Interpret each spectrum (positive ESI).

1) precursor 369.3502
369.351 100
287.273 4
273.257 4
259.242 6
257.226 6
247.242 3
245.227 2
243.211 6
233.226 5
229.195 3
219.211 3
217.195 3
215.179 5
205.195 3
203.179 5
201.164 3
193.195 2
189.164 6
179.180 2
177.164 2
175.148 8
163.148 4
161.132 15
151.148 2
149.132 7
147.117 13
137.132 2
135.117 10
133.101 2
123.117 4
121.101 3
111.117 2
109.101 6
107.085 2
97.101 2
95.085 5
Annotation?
Composition C27H45+; not identified further. Class: Steroids and steroid derivatives. Confidence 1.00. Elutes at 25.2 min.
Peak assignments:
m/z 95.085 C7H11+
m/z 97.101 C7H13+
m/z 107.085 C8H11+
m/z 109.101 C8H13+
m/z 111.117 C8H15+
m/z 121.101 C9H13+
m/z 123.117 C9H15+
m/z 133.101 C10H13+
m/z 135.117 C10H15+
m/z 137.132 C10H17+
m/z 147.117 C11H15+
m/z 149.132 C11H17+
m/z 151.148 C11H19+
m/z 161.132 C12H17+
m/z 163.148 C12H19+
m/z 175.148 C13H19+
m/z 177.164 C13H21+
m/z 179.180 C13H23+
m/z 189.164 C14H21+
m/z 193.195 C14H25+
m/z 201.164 C15H21+
m/z 203.179 C15H23+
m/z 205.195 C15H25+
m/z 215.179 C16H23+
m/z 217.195 C16H25+
m/z 219.211 C16H27+
m/z 229.195 C17H25+
m/z 233.226 C17H29+
m/z 243.211 C18H27+
m/z 245.227 C18H29+
m/z 247.242 C18H31+
m/z 257.226 C19H29+
m/z 259.242 C19H31+
m/z 273.257 C20H33+
m/z 287.273 C21H35+
m/z 369.351 precursor

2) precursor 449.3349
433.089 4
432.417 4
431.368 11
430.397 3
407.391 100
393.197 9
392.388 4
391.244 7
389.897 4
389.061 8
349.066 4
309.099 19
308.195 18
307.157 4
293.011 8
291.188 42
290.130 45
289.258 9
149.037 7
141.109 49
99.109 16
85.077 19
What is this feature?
Not annotated. Elutes at 25.3 min.

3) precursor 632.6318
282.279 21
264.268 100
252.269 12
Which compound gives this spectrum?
Head-group and chain ions give ceramide: Cer 18:1;O2/24:0, C42H83NO3, [M+H-H2O]+. Elutes at 25.3 min.
Peak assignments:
m/z 252.269 C17H34N+
m/z 264.268 C18H34N+
m/z 282.279 C18H36NO+

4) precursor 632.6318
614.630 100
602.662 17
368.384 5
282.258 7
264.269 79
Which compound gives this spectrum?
Level 3: Cer 18:1;O2/24:0 | C42H83NO3 | [M+H-H2O]+. Elutes at 25.3 min.
Peak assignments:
m/z 264.269 C18H34N+

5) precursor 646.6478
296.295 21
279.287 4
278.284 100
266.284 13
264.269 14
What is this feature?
Composition C43H84NO2+; not identified further. Confidence 0.99. Elutes at 25.4 min.
Peak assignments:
m/z 264.269 C18H34N+
m/z 266.284 C18H36N+
m/z 278.284 C19H36N+
m/z 296.295 C19H38NO+

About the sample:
Sample origin: Homo sapiens
Study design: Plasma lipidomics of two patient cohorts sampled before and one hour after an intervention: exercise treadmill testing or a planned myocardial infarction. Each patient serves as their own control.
Material: plasma
Method: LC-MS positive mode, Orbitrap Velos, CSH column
Extract: modified Folch chloroform/methanol
Dataset: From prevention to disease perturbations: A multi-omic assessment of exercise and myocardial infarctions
